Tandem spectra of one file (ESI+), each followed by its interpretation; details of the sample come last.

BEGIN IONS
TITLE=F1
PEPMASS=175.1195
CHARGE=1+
72.0811 100 C4H10N+
175.1193 58 C6H15N4O2+ precursor
70.0655 54 C4H8N+
60.0561 40
116.0707 38 C5H10NO2+ (loss of CH5N3)
112.0757 15
158.0925 15 C6H12N3O2+ (loss of NH3)
130.0975 14 C5H12N3O+ (loss of CH3NO)
129.1022 9
118.0862 7
112.0870 4 C5H10N3+ (loss of CH5NO2)
55.0548 4
157.1085 3 C6H13N4O+ (loss of H2O)
84.0809 2
157.0764 2
115.0867 1
118.0651 1
114.1026 1 C5H12N3+ (loss of CH3NO2)
END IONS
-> Tentative: Arginine (C6H14N4O2, [M+H]+), N=C(N)NCCCC(N)C(=O)O, or a close isomer. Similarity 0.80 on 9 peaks. Retention 0.6 min.

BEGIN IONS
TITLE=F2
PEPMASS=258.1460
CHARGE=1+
104.1071 100 C5H14NO+
86.0966 28 C5H12N+
129.1023 20 C6H13N2O+
84.0810 17 C5H10N+
70.0655 17 C4H8N+
258.1456 15 C11H20N3O4+ precursor
72.0812 12 C4H10N+
84.0446 11 C4H6NO+
124.9999 8
184.0732 6
130.0864 4 C6H12NO2+
155.0817 4 C7H11N2O2+
175.1189 4
86.0602 4
82.0653 4
195.1493 3
130.0499 3
147.1131 3
124.0477 3
195.1126 3
60.0813 3
116.0704 2
110.0711 2
240.1340 2
241.0820 2
112.0869 2
123.0441 2
223.1447 2
END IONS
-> Composition C11H20N3O4+; not identified further. Likely class: Carboxylic acids and derivatives. Retention 0.6 min.

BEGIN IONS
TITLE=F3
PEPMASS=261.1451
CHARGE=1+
86.0966 100 C5H12N+
197.0922 26
148.0606 23 C5H10NO4+
183.0065 11
201.0176 8
84.0810 7 C5H10N+
261.1454 6 C11H21N2O5+ precursor
130.0501 6 C5H8NO3+
178.9462 5
84.0446 4 C4H6NO+
243.1348 4 C11H19N2O4+ (loss of H2O)
70.0656 4 C4H8N+
197.1288 3
98.9842 3
132.1023 3
129.1023 3 C6H13N2O+
192.9618 3
141.0661 3
147.0768 2 C5H11N2O3+
134.9565 2
69.0702 2 C5H9+
102.0550 2 C4H8NO2+
193.9703 2
79.0216 2
158.1175 2
86.0605 2
85.0286 2 C4H5O2+
154.9472 2
END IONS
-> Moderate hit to Leu-Glu, OC(=O)CCC(NC(=O)C(N)CC(C)C)C(=O)O; C11H20N2O5 as [M+H]+. The formula is firmer than the structure. Belongs to Organic acids and derivatives / Carboxylic acids and derivatives. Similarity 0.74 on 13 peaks. Retention 0.7 min.

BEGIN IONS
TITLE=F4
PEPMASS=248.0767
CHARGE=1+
248.0766 100 C9H14NO7+ precursor
158.0813 45 C7H12NO3+ (loss of C2H2O4)
88.0394 37 C3H6NO2+
202.0711 33 C8H12NO5+ (loss of CH2O2)
184.0606 25 C8H10NO4+ (loss of CH2O2 + H2O)
230.0660 8 C9H12NO6+ (loss of H2O)
192.9737 6
60.0448 5 C2H6NO+
84.0445 4 C4H6NO+
125.0234 4 C6H5O3+
132.9580 3
138.0550 3 C7H8NO2+
143.0337 3 C6H7O4+
114.0551 3 C5H8NO2+
130.0500 3 C5H8NO3+
191.9707 2
224.9642 2
84.0809 1
72.0811 1
70.0654 1
87.0551 1
142.0491 1
175.9775 1
87.0999 1
239.8768 1
150.9690 1
97.0287 1
166.0501 1
END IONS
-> C9H14NO7+; most likely C9H13NO7 as [M+H]+. No structure assigned. Likely class: Carboxylic acids and derivatives. Retention 0.7 min.

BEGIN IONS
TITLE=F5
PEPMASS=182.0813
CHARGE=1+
136.0758 100 C8H10NO+ (loss of CH2O2)
165.0547 44 C9H9O3+ (loss of NH3)
123.0441 34 C7H7O2+ (loss of C2H5NO)
147.0441 20 C9H7O2+ (loss of H2O + NH3)
119.0492 19 C8H7O+ (loss of CH5NO2)
91.0543 6 C7H7+ (loss of C2H5NO3)
182.0810 5 C9H12NO3+ precursor
95.0492 2 C6H7O+ (loss of C3H5NO2)
163.9774 2
154.0500 1
159.0132 1
END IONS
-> C9H11NO3, seen as [M+H]+. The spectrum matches Tyrosine, NC(Cc1ccc(O)cc1)C(=O)O (MSI level 2). Compound class: Organic acids and derivatives > Carboxylic acids and derivatives. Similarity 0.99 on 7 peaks. Retention 0.9 min.

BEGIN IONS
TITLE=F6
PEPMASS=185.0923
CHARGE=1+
185.0922 100 C8H13N2O3+ precursor
86.0602 30 C4H8NO+ (loss of C4H5NO2)
114.0550 10 C5H8NO2+ (loss of C3H5NO)
157.0972 9 C7H13N2O2+ (loss of CO)
139.0866 8 C7H11N2O+ (loss of CH2O2)
111.0917 8 C6H11N2+ (loss of C2H2O3)
70.0654 8 C4H8N+
117.9797 5
84.9598 5
68.0498 5 C4H6N+
114.9563 4
167.0813 3 C8H11N2O2+ (loss of H2O)
116.9721 3
115.9640 3
161.9697 2
72.0448 2 C3H6NO+
94.0653 2 C6H8N+ (loss of C2H5NO3)
60.0449 2 C2H6NO+
132.9668 1
74.0967 1
88.9526 1
82.0655 1
125.9861 1
139.9882 1
141.1384 1
107.0858 1
143.9973 1
168.0665 1
END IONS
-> Composition C8H13N2O3+; not identified further. Likely class: Carboxylic acids and derivatives. Retention 0.9 min.
Structure candidates for C8H12N2O3 [M+H]+, most likely first: S,R,R-cyclo(Ala, OHPro), CC1N=C(O)C2CC(O)CN2C1=O: 23%; O=C1NC(CO)C(=O)N2CCCC12: 4%; something else: 73%

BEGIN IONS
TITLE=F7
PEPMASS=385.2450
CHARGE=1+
215.1393 100 C10H19N2O3+
70.0655 57 C4H8N+
272.1607 16 C12H22N3O4+
155.0816 13 C7H11N2O2+
127.0866 12 C6H11N2O+
86.0965 8 C5H12N+
169.1333 4 C9H17N2O+
385.2448 4 C18H33N4O5+ precursor
215.1604 2
268.1658 2
143.1180 2
171.1127 2
367.2365 2
286.1792 1
339.2389 1
72.0811 1
END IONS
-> C18H33N4O5+; most likely C18H32N4O5 as [M+H]+. No structure assigned. Likely class: Polypeptides. Retention 3.2 min.
Structure candidates for C18H32N4O5 [M+H]+, most likely first: CC(C)CC(N)C(=O)NCC(=O)N1CCCC1C(=O)NC(C(=O)O)C(C)C (in silico): 11%; CCC(C)C(N)C(=O)NCC(=O)N1CCCC1C(=O)NC(C(=O)O)C(C)C (in silico): 9%; something else: 80%

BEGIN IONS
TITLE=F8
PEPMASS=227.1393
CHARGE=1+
227.1392 100 C11H19N2O3+ precursor
86.0966 58 C5H12N+
86.0602 22 C4H8NO+
114.0551 12 C5H8NO2+
163.0184 8
199.1440 7 C10H19N2O2+ (loss of CO)
68.0498 4 C4H6N+
153.1385 4 C9H17N2+ (loss of C2H2O3)
136.1124 4 C9H14N+ (loss of C2H5NO3)
181.0289 4
181.1333 3 C10H17N2O+ (loss of CH2O2)
114.0915 3 C6H12NO+
186.0350 2
70.0655 1
182.1177 1
98.9754 1
209.1285 1
72.0447 1
208.9441 1
123.0802 1
80.0498 1
143.0809 1 C6H11N2O2+ (loss of C5H8O)
END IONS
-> Level 2: cyclo(L-Leu-L-4-Hyp) | C11H18N2O3 | [M+H]+ | C1(=O)C(CC(C)C)NC(=O)C2CC(O)CN12 A positional isomer or stereoisomer could give the same spectrum. (Carboxylic acids and derivatives). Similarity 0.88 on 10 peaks. Retention 3.2 min.

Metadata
Source: Bacteroides ovatus
Instrument: Q Exactive
Sample: setting: anaerobic; extract: methanol-water 1:1; material: bacterial culture; time: 72 h; method: reverse phase C18, positive mode, Q Exactive; medium: PBS 1x enriched with chemical compounds
Title: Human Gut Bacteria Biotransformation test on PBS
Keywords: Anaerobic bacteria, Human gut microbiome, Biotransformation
